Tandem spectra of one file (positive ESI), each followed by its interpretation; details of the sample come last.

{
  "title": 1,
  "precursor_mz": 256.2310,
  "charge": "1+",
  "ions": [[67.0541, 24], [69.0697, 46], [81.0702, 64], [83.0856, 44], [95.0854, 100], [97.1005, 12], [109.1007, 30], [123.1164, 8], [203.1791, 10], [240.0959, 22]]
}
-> Ion formula C15H30NO2+; adduct and structure open. Confidence 1.00. Eluted at 35.1 min.
Peak formulas, by exact mass: 203.1791 = C15H23+ (loss of 2 H2O + NH3); 123.1164 = C9H15+ (loss of C6H15NO2); 109.1007 = C8H13+ (loss of C7H17NO2); 97.1005 = C7H13+ (loss of C8H17NO2); 95.0854 = C7H11+ (loss of C8H19NO2); 83.0856 = C6H11+ (loss of C9H19NO2); 81.0702 = C6H9+ (loss of C9H21NO2); 69.0697 = C5H9+ (loss of C10H21NO2); 67.0541 = C5H7+ (loss of C10H23NO2)

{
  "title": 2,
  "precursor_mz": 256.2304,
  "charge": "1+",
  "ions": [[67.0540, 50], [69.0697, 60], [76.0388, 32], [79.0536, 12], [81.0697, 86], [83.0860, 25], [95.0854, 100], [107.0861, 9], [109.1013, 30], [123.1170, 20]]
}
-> Level 3: related to FA 13:1 amide of glycine, with +H2 -O (-13.9793 Da). (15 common, 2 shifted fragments) Formula C15H29NO2, [M+H]+. The formula is firmer than the structure. Eluted at 35.1 min.
Peak formulas, by exact mass: 123.1170 = C9H15+ (loss of C6H15NO2); 109.1013 = C8H13+ (loss of C7H17NO2); 107.0861 = C8H11+ (loss of C7H19NO2); 95.0854 = C7H11+ (loss of C8H19NO2); 83.0860 = C6H11+ (loss of C9H19NO2); 81.0697 = C6H9+ (loss of C9H21NO2); 79.0536 = C6H7+ (loss of C9H23NO2); 76.0388 = C2H6NO2+ (loss of C13H24); 69.0697 = C5H9+ (loss of C10H21NO2); 67.0540 = C5H7+ (loss of C10H23NO2)

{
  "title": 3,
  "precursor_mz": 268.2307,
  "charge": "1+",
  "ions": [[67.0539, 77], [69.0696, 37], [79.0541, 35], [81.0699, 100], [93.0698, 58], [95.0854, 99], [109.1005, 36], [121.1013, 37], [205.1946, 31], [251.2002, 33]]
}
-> Tentative composition C16H30NO2+. Confidence 0.80. Eluted at 35.5 min.
Peak formulas, by exact mass: 251.2002 = C16H27O2+ (loss of NH3); 205.1946 = C15H25+ (loss of CH5NO2); 121.1013 = C9H13+ (loss of C7H17NO2); 109.1005 = C8H13+ (loss of C8H17NO2); 95.0854 = C7H11+ (loss of C9H19NO2); 93.0698 = C7H9+ (loss of C9H21NO2); 81.0699 = C6H9+ (loss of C10H21NO2); 79.0541 = C6H7+ (loss of C10H23NO2); 69.0696 = C5H9+ (loss of C11H21NO2); 67.0539 = C5H7+

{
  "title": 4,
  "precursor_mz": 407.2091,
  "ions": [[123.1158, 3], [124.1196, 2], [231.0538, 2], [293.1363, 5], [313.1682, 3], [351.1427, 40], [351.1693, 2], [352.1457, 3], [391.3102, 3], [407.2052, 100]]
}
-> Unknown. Eluted at 35.5 min.

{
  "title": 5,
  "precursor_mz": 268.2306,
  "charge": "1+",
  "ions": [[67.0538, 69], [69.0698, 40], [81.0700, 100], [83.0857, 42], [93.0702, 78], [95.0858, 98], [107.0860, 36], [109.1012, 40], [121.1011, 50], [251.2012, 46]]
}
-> Tentative composition C16H30NO2+. Confidence 0.80. Eluted at 35.5 min.
Peak formulas, by exact mass: 251.2012 = C16H27O2+ (loss of NH3); 121.1011 = C9H13+ (loss of C7H17NO2); 109.1012 = C8H13+ (loss of C8H17NO2); 107.0860 = C8H11+ (loss of C8H19NO2); 95.0858 = C7H11+ (loss of C9H19NO2); 93.0702 = C7H9+ (loss of C9H21NO2); 83.0857 = C6H11+ (loss of C10H19NO2); 81.0700 = C6H9+ (loss of C10H21NO2); 69.0698 = C5H9+ (loss of C11H21NO2); 67.0538 = C5H7+

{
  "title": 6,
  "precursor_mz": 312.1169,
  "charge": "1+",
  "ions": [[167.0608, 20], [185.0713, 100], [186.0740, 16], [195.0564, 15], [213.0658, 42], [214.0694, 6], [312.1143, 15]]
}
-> C20H14N3O+; most likely C20H13N3O as [M+H]+. No structure assigned. Confidence 0.97. Eluted at 35.6 min.
Chance of each structure for C20H13N3O [M+H]+: (1H-Indol-3-yl)(9H-pyrido[3,4-b]indol-1-yl)methanone, O=C(c1c[nH]c2ccccc12)c1nccc2c1[nH]c1ccccc12 (16%); Marinoquinoline F, O=C(c1c[nH]c2ccccc12)c1nc2ccccc2c2cc[nH]c12 (10%); other (74%)
Peak formulas, by exact mass: 312.1143 = C20H14N3O+ precursor; 195.0564 = C12H7N2O+ (loss of C8H7N); 185.0713 = C11H9N2O+ (loss of C9H5N); 167.0608 = C11H7N2+ (loss of C9H7NO)

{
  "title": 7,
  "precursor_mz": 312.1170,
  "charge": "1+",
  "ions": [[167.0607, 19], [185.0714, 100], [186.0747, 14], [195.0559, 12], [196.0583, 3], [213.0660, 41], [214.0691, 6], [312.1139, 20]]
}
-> C20H14N3O+; most likely C20H13N3O as [M+H]+. No structure assigned. Confidence 0.97. Eluted at 35.6 min.
Chance of each structure for C20H13N3O [M+H]+: (1H-Indol-3-yl)(9H-pyrido[3,4-b]indol-1-yl)methanone, O=C(c1c[nH]c2ccccc12)c1nccc2c1[nH]c1ccccc12 (16%); Marinoquinoline F, O=C(c1c[nH]c2ccccc12)c1nc2ccccc2c2cc[nH]c12 (10%); other (74%)
Peak formulas, by exact mass: 312.1139 = C20H14N3O+ precursor; 195.0559 = C12H7N2O+ (loss of C8H7N); 185.0714 = C11H9N2O+ (loss of C9H5N); 167.0607 = C11H7N2+ (loss of C9H7NO)

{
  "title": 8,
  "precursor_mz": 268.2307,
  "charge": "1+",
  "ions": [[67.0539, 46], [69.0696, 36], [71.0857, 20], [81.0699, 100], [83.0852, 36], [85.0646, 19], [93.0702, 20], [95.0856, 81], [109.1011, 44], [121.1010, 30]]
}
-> Ion formula C16H30NO2+; adduct and structure open. Confidence 0.97. Eluted at 35.8 min.
Peak formulas, by exact mass: 121.1010 = C9H13+ (loss of C7H17NO2); 109.1011 = C8H13+ (loss of C8H17NO2); 95.0856 = C7H11+ (loss of C9H19NO2); 93.0702 = C7H9+ (loss of C9H21NO2); 85.0646 = C5H9O+ (loss of C11H21NO); 83.0852 = C6H11+ (loss of C10H19NO2); 81.0699 = C6H9+ (loss of C10H21NO2); 71.0857 = C5H11+ (loss of C11H19NO2); 69.0696 = C5H9+ (loss of C11H21NO2); 67.0539 = C5H7+

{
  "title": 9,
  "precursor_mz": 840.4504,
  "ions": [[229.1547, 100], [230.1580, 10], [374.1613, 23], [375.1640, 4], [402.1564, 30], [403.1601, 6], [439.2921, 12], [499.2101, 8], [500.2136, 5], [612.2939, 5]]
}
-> No confident match or formula. Eluted at 36.1 min.

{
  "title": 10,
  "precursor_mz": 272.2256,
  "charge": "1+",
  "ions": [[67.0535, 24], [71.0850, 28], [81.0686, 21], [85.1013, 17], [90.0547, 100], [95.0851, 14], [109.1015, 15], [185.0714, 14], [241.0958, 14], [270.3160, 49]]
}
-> Ion formula C15H30NO3+; adduct and structure open. Confidence 0.95. Eluted at 36.6 min.
Chance of each structure for C15H29NO3 [M+H]+: 2-(dodecanoylamino)propanoic acid, CCCCCCCCCCCC(=O)NC(C)C(=O)O (14%); N-Dodecanoyl-N-methylglycine, CCCCCCCCCCCC(=O)N(C)CC(=O)O (6%); other (80%)
Peak formulas, by exact mass: 109.1015 = C8H13+ (loss of C7H17NO3); 95.0851 = C7H11+ (loss of C8H19NO3); 90.0547 = C3H8NO2+ (loss of C12H22O); 85.1013 = C6H13+ (loss of C9H17NO3); 71.0850 = C5H11+; 67.0535 = C5H7+

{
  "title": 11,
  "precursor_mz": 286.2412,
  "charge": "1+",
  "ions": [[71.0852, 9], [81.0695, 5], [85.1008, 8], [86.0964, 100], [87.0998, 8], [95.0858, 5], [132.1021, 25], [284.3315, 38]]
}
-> C16H32NO3+; most likely C16H31NO3 as [M+H]+. No structure assigned. Confidence 0.95. Eluted at 36.8 min.
Chance of each structure for C16H31NO3 [M+H]+: Leu-C10:0, CCCCCCCCCC(=O)NC(CC(C)C)C(=O)O (30%); other (70%)
Peak formulas, by exact mass: 132.1021 = C6H14NO2+ (loss of C10H18O); 95.0858 = C7H11+ (loss of C9H21NO3); 86.0964 = C5H12N+; 85.1008 = C6H13+; 81.0695 = C6H9+; 71.0852 = C5H11+

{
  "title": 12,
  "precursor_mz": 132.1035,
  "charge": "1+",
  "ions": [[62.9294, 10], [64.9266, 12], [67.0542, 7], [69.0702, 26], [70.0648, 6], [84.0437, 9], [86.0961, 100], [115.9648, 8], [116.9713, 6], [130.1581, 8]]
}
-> Ion formula C6H14NO2+; adduct and structure open. May be an in-source fragment. Confidence 1.00. Eluted at 36.8 min.
Peak formulas, by exact mass: 86.0961 = C5H12N+ (loss of CH2O2); 84.0437 = C4H6NO+ (loss of C2H8O); 70.0648 = C4H8N+ (loss of C2H6O2); 69.0702 = C5H9+ (loss of CH5NO2); 67.0542 = C5H7+ (loss of CH7NO2)

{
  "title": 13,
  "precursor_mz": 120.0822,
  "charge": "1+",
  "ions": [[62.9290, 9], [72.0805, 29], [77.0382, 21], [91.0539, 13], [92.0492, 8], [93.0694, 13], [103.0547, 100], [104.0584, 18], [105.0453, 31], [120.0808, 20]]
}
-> Ion formula C8H10N+; adduct and structure open. Confidence 0.99. Eluted at 37.0 min.
Peak formulas, by exact mass: 120.0808 = C8H10N+ precursor; 103.0547 = C8H7+ (loss of NH3); 93.0694 = C7H9+ (loss of HCN); 92.0492 = C6H6N+ (loss of C2H4); 91.0539 = C7H7+ (loss of CH3N); 77.0382 = C6H5+ (loss of C2H5N)

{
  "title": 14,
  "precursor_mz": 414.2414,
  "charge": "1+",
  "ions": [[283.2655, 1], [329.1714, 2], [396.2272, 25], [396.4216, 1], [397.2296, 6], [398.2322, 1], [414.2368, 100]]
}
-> C21H33N3NaO4+; most likely C21H33N3O4 as [M+Na]+. No structure assigned. Another ion of the same compound would help confirm this. Confidence 0.91. Eluted at 37.1 min.
Peak formulas, by exact mass: 414.2368 = C21H33N3NaO4+ precursor; 396.2272 = C21H31N3NaO3+ (loss of H2O)

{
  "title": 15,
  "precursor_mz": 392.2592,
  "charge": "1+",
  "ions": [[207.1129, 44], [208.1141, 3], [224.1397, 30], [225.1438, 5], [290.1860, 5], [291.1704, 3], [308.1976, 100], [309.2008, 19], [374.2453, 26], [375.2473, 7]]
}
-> C21H34N3O4+; most likely C21H33N3O4 as [M+H]+. No structure assigned. Likely class: Benzene and substituted derivatives. Confidence 0.94. Eluted at 37.1 min.
Chance of each structure for C21H33N3O4 [M+H]+: CC(C)(C)C(=O)Nc1cc(NC(=O)C(C)(C)C)c(O)c(NC(=O)C(C)(C)C)c1 (in silico) (4%); CC(C)CC(=O)Nc1cc(NC(=O)CC(C)C)c(O)c(NC(=O)CC(C)C)c1 (in silico) (4%); CCCCC(=O)Nc1cc(NC(=O)CCCC)c(O)c(NC(=O)CCCC)c1 (in silico) (3%); other (89%)
Peak formulas, by exact mass: 374.2453 = C21H32N3O3+ (loss of H2O); 308.1976 = C16H26N3O3+ (loss of C5H8O); 290.1860 = C16H24N3O2+ (loss of C5H10O2); 224.1397 = C11H18N3O2+ (loss of C10H16O2); 207.1129 = C11H15N2O2+ (loss of C10H19NO2)

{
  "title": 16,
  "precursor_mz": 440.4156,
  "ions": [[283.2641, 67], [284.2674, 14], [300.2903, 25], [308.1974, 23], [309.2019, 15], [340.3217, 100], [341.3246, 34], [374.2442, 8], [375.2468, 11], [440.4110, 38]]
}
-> Unknown. Eluted at 37.1 min.

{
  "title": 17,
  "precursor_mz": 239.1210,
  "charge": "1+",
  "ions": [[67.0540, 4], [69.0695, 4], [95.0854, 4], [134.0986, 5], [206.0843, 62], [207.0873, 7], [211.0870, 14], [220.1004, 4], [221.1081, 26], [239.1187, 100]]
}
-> C15H15N2O+; most likely C15H14N2O as [M+H]+. No structure assigned. Confidence 0.91. Eluted at 37.3 min.
Peak formulas, by exact mass: 239.1187 = C15H15N2O+ precursor; 221.1081 = C15H13N2+ (loss of H2O); 211.0870 = C13H11N2O+ (loss of C2H4); 206.0843 = C14H10N2+•; 95.0854 = C7H11+ (loss of C8H4N2O); 69.0695 = C5H9+ (loss of C10H6N2O); 67.0540 = C5H7+ (loss of C10H8N2O)

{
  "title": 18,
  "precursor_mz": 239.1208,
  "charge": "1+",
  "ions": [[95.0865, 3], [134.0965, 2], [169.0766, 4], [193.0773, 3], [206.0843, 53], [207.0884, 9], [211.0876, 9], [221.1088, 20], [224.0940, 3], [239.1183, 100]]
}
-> C15H15N2O+; most likely C15H14N2O as [M+H]+. No structure assigned. Confidence 0.91. Eluted at 37.3 min.
Peak formulas, by exact mass: 239.1183 = C15H15N2O+ precursor; 211.0876 = C13H11N2O+ (loss of C2H4); 206.0843 = C14H10N2+•; 169.0766 = C11H9N2+ (loss of C4H6O); 134.0965 = C9H12N+ (loss of C6H3NO); 95.0865 = C7H11+ (loss of C8H4N2O)

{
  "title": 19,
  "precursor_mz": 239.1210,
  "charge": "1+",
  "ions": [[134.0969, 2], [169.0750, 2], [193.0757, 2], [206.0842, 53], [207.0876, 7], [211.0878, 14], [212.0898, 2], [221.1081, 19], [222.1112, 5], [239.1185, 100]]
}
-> C15H15N2O+; most likely C15H14N2O as [M+H]+. No structure assigned. Confidence 0.91. Eluted at 37.3 min.
Peak formulas, by exact mass: 239.1185 = C15H15N2O+ precursor; 221.1081 = C15H13N2+ (loss of H2O); 211.0878 = C13H11N2O+ (loss of C2H4); 206.0842 = C14H10N2+•; 193.0757 = C13H9N2+ (loss of C2H6O)

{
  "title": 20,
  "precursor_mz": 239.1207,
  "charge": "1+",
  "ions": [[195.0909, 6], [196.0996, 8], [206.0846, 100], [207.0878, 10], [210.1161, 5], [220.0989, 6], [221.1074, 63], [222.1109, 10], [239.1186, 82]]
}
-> C15H15N2O+; most likely C15H14N2O as [M+H]+. No structure assigned. Confidence 0.92. Eluted at 37.7 min.
Peak formulas, by exact mass: 239.1186 = C15H15N2O+ precursor; 221.1074 = C15H13N2+ (loss of H2O); 206.0846 = C14H10N2+•; 195.0909 = C13H11N2+ (loss of C2H4O)

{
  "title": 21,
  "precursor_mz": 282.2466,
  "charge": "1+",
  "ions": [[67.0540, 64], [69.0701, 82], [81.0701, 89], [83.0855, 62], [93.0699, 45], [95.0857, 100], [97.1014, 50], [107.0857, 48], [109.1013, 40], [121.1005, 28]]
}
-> Level 3: related to FA 18:2, with +N -CH (+0.9952 Da). 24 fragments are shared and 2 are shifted. That gives C17H31NO2 ([M+H]+). The link is tentative. Eluted at 38.1 min.
Peak formulas, by exact mass: 121.1005 = C9H13+ (loss of C8H19NO2); 109.1013 = C8H13+ (loss of C9H19NO2); 107.0857 = C8H11+ (loss of C9H21NO2); 97.1014 = C7H13+ (loss of C10H19NO2); 95.0857 = C7H11+ (loss of C10H21NO2); 93.0699 = C7H9+ (loss of C10H23NO2); 83.0855 = C6H11+ (loss of C11H21NO2); 81.0701 = C6H9+; 69.0701 = C5H9+; 67.0540 = C5H7+

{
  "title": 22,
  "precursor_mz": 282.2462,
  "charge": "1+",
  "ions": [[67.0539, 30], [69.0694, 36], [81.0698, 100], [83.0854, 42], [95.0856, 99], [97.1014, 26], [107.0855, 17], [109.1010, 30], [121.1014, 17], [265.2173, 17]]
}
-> Ion formula C17H32NO2+; adduct and structure open. Confidence 0.94. Eluted at 38.5 min.
Peak formulas, by exact mass: 265.2173 = C17H29O2+ (loss of NH3); 121.1014 = C9H13+ (loss of C8H19NO2); 109.1010 = C8H13+ (loss of C9H19NO2); 107.0855 = C8H11+ (loss of C9H21NO2); 97.1014 = C7H13+ (loss of C10H19NO2); 95.0856 = C7H11+ (loss of C10H21NO2); 83.0854 = C6H11+ (loss of C11H21NO2); 81.0698 = C6H9+; 69.0694 = C5H9+; 67.0539 = C5H7+

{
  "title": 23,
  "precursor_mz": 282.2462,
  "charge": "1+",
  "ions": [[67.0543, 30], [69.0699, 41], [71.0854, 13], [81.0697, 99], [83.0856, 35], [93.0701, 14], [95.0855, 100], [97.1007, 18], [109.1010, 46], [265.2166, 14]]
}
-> Ion formula C17H32NO2+; adduct and structure open. Confidence 0.94. Eluted at 38.5 min.
Peak formulas, by exact mass: 265.2166 = C17H29O2+ (loss of NH3); 109.1010 = C8H13+ (loss of C9H19NO2); 97.1007 = C7H13+ (loss of C10H19NO2); 95.0855 = C7H11+ (loss of C10H21NO2); 93.0701 = C7H9+ (loss of C10H23NO2); 83.0856 = C6H11+ (loss of C11H21NO2); 81.0697 = C6H9+; 71.0854 = C5H11+; 69.0699 = C5H9+; 67.0543 = C5H7+

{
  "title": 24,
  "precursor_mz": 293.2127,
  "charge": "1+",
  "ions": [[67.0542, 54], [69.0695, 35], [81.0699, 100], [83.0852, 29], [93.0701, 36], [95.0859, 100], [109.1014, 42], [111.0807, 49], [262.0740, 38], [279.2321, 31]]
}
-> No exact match. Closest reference: FA 18:2;O ([M+H-H2O]+ 279.2319), shifted by +13.9793 (+O -H2). 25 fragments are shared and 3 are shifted. Ion formula C18H29O3+. Treat the relationship as a lead only. Eluted at 39.0 min.
Peak formulas, by exact mass: 111.0807 = C7H11O+ (loss of C11H18O2); 109.1014 = C8H13+ (loss of C10H16O3); 95.0859 = C7H11+ (loss of C11H18O3); 93.0701 = C7H9+; 83.0852 = C6H11+; 81.0699 = C6H9+; 69.0695 = C5H9+; 67.0542 = C5H7+

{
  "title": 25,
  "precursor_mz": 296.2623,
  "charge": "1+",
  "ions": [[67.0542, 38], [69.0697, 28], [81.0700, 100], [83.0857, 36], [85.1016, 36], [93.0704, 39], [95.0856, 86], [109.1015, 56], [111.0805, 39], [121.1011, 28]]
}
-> Ion formula C18H34NO2+; adduct and structure open. Confidence 1.00. Eluted at 39.1 min.
Peak formulas, by exact mass: 121.1011 = C9H13+ (loss of C9H21NO2); 111.0805 = C7H11O+ (loss of C11H23NO); 109.1015 = C8H13+ (loss of C10H21NO2); 95.0856 = C7H11+; 93.0704 = C7H9+; 85.1016 = C6H13+; 83.0857 = C6H11+; 81.0700 = C6H9+; 69.0697 = C5H9+; 67.0542 = C5H7+

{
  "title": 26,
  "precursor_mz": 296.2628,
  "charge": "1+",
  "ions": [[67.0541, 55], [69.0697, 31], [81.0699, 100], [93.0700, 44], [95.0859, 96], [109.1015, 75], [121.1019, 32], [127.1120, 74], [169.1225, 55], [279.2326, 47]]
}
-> Ion formula C18H34NO2+; adduct and structure open. Confidence 1.00. Eluted at 39.2 min.
Peak formulas, by exact mass: 279.2326 = C18H31O2+ (loss of NH3); 169.1225 = C10H17O2+ (loss of C8H17N); 127.1120 = C8H15O+ (loss of C10H19NO); 121.1019 = C9H13+ (loss of C9H21NO2); 109.1015 = C8H13+ (loss of C10H21NO2); 95.0859 = C7H11+; 93.0700 = C7H9+; 81.0699 = C6H9+; 69.0697 = C5H9+; 67.0541 = C5H7+

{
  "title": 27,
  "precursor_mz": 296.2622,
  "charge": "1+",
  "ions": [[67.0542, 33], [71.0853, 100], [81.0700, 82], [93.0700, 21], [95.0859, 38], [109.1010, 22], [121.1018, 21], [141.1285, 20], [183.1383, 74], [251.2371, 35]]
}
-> Ion formula C18H34NO2+; adduct and structure open. Confidence 0.99. Eluted at 39.6 min.
Peak formulas, by exact mass: 251.2371 = C17H31O+ (loss of CH3NO); 183.1383 = C11H19O2+ (loss of C7H15N); 141.1285 = C9H17O+ (loss of C9H17NO); 121.1018 = C9H13+ (loss of C9H21NO2); 109.1010 = C8H13+ (loss of C10H21NO2); 95.0859 = C7H11+; 93.0700 = C7H9+; 81.0700 = C6H9+; 71.0853 = C5H11+; 67.0542 = C5H7+

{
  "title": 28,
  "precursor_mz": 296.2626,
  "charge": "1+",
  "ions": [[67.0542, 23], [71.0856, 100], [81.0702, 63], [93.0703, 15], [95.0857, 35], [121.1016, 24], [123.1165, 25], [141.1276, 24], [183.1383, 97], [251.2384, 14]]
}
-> Ion formula C18H34NO2+; adduct and structure open. Confidence 0.99. Eluted at 39.6 min.
Peak formulas, by exact mass: 183.1383 = C11H19O2+ (loss of C7H15N); 141.1276 = C9H17O+ (loss of C9H17NO); 123.1165 = C9H15+ (loss of C9H19NO2); 121.1016 = C9H13+ (loss of C9H21NO2); 95.0857 = C7H11+; 93.0703 = C7H9+; 81.0702 = C6H9+; 71.0856 = C5H11+; 67.0542 = C5H7+

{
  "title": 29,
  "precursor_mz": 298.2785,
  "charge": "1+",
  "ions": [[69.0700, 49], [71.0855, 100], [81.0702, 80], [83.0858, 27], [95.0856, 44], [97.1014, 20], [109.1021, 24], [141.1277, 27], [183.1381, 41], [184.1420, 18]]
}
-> Ion formula C18H36NO2+; adduct and structure open. Confidence 1.00. Eluted at 39.7 min.
Peak formulas, by exact mass: 183.1381 = C11H19O2+ (loss of C7H17N); 141.1277 = C9H17O+ (loss of C9H19NO); 109.1021 = C8H13+ (loss of C10H23NO2); 97.1014 = C7H13+; 95.0856 = C7H11+; 83.0858 = C6H11+; 81.0702 = C6H9+; 71.0855 = C5H11+; 69.0700 = C5H9+

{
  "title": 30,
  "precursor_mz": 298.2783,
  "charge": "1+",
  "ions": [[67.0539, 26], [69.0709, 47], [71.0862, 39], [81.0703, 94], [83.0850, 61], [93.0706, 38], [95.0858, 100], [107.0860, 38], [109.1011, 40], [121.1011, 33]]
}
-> Ion formula C18H36NO2+; adduct and structure open. Confidence 1.00. Eluted at 40.2 min.
Peak formulas, by exact mass: 121.1011 = C9H13+ (loss of C9H23NO2); 109.1011 = C8H13+ (loss of C10H23NO2); 107.0860 = C8H11+ (loss of C10H25NO2); 95.0858 = C7H11+; 93.0706 = C7H9+; 83.0850 = C6H11+; 81.0703 = C6H9+; 71.0862 = C5H11+; 69.0709 = C5H9+; 67.0539 = C5H7+

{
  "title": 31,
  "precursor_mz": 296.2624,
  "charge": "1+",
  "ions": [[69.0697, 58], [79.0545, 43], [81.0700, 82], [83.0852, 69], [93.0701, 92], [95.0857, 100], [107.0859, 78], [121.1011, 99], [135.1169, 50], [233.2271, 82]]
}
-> Ion formula C18H34NO2+; adduct and structure open. Confidence 0.98. Eluted at 40.3 min.
Peak formulas, by exact mass: 233.2271 = C17H29+ (loss of CH5NO2); 135.1169 = C10H15+ (loss of C8H19NO2); 121.1011 = C9H13+ (loss of C9H21NO2); 107.0859 = C8H11+ (loss of C10H23NO2); 95.0857 = C7H11+; 93.0701 = C7H9+; 83.0852 = C6H11+; 81.0700 = C6H9+; 79.0545 = C6H7+; 69.0697 = C5H9+

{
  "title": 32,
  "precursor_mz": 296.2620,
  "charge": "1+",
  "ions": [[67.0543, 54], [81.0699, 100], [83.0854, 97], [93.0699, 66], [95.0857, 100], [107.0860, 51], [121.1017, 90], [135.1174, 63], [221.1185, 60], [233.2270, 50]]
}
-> Ion formula C18H34NO2+; adduct and structure open. Confidence 0.98. Eluted at 40.3 min.
Peak formulas, by exact mass: 233.2270 = C17H29+ (loss of CH5NO2); 135.1174 = C10H15+ (loss of C8H19NO2); 121.1017 = C9H13+ (loss of C9H21NO2); 107.0860 = C8H11+ (loss of C10H23NO2); 95.0857 = C7H11+; 93.0699 = C7H9+; 83.0854 = C6H11+; 81.0699 = C6H9+; 67.0543 = C5H7+

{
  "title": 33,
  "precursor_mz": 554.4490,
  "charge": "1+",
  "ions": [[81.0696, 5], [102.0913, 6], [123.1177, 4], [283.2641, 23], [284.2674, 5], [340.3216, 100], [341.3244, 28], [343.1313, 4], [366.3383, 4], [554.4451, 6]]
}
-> Ion formula C32H60NO6+; adduct and structure open. Confidence 0.96. Eluted at 40.6 min.
Peak formulas, by exact mass: 554.4451 = C32H60NO6+ precursor; 340.3216 = C21H42NO2+; 283.2641 = C18H35O2+; 102.0913 = C5H12NO+; 81.0696 = C6H9+

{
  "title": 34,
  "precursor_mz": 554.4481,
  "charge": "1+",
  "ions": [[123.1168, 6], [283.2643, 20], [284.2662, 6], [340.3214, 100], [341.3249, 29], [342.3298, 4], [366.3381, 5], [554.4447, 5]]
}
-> Ion formula C32H60NO6+; adduct and structure open. Confidence 0.96. Eluted at 40.7 min.
Peak formulas, by exact mass: 554.4447 = C32H60NO6+ precursor; 366.3381 = C23H44NO2+ (loss of C9H16O4); 340.3214 = C21H42NO2+; 283.2643 = C18H35O2+; 123.1168 = C9H15+

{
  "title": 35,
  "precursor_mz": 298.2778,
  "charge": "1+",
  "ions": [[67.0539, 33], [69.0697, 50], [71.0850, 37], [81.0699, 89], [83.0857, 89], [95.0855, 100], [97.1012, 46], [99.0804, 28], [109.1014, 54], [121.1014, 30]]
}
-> Ion formula C18H36NO2+; adduct and structure open. Confidence 1.00. Eluted at 41.0 min.
Peak formulas, by exact mass: 121.1014 = C9H13+ (loss of C9H23NO2); 109.1014 = C8H13+ (loss of C10H23NO2); 99.0804 = C6H11O+ (loss of C12H25NO); 97.1012 = C7H13+; 95.0855 = C7H11+; 83.0857 = C6H11+; 81.0699 = C6H9+; 71.0850 = C5H11+; 69.0697 = C5H9+; 67.0539 = C5H7+

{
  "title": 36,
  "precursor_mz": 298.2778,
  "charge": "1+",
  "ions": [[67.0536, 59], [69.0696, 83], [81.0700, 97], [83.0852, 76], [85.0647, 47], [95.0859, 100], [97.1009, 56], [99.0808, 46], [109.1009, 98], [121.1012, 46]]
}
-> Ion formula C18H36NO2+; adduct and structure open. Confidence 1.00. Eluted at 41.1 min.
Peak formulas, by exact mass: 121.1012 = C9H13+ (loss of C9H23NO2); 109.1009 = C8H13+ (loss of C10H23NO2); 99.0808 = C6H11O+ (loss of C12H25NO); 97.1009 = C7H13+; 95.0859 = C7H11+; 85.0647 = C5H9O+; 83.0852 = C6H11+; 81.0700 = C6H9+; 69.0696 = C5H9+; 67.0536 = C5H7+

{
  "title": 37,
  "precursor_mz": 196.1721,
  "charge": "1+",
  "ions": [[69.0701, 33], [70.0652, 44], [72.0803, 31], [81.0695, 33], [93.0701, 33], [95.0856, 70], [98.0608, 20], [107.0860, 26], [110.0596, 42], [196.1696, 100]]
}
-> Ion formula C12H22NO+; adduct and structure open. Confidence 0.95. Eluted at 41.1 min.
Peak formulas, by exact mass: 196.1696 = C12H22NO+ precursor; 110.0596 = C6H8NO+ (loss of C6H14); 107.0860 = C8H11+ (loss of C4H11NO); 98.0608 = C5H8NO+ (loss of C7H14); 95.0856 = C7H11+ (loss of C5H11NO); 93.0701 = C7H9+ (loss of C5H13NO); 81.0695 = C6H9+ (loss of C6H13NO); 72.0803 = C4H10N+ (loss of C8H12O); 70.0652 = C4H8N+ (loss of C8H14O); 69.0701 = C5H9+ (loss of C7H13NO)

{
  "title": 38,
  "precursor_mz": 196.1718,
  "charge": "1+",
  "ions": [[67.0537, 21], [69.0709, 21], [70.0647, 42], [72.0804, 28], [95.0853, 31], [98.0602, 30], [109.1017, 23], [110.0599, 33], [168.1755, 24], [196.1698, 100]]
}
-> Ion formula C12H22NO+; adduct and structure open. Confidence 0.95. Eluted at 41.1 min.
Peak formulas, by exact mass: 196.1698 = C12H22NO+ precursor; 168.1755 = C11H22N+ (loss of CO); 110.0599 = C6H8NO+ (loss of C6H14); 109.1017 = C8H13+ (loss of C4H9NO); 98.0602 = C5H8NO+ (loss of C7H14); 95.0853 = C7H11+ (loss of C5H11NO); 72.0804 = C4H10N+ (loss of C8H12O); 70.0647 = C4H8N+ (loss of C8H14O); 69.0709 = C5H9+ (loss of C7H13NO); 67.0537 = C5H7+ (loss of C7H15NO)

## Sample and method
Acquired on: maXis
Preparation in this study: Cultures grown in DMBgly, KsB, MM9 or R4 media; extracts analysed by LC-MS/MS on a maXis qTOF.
Medium: MM9
Run type: medium control
Study: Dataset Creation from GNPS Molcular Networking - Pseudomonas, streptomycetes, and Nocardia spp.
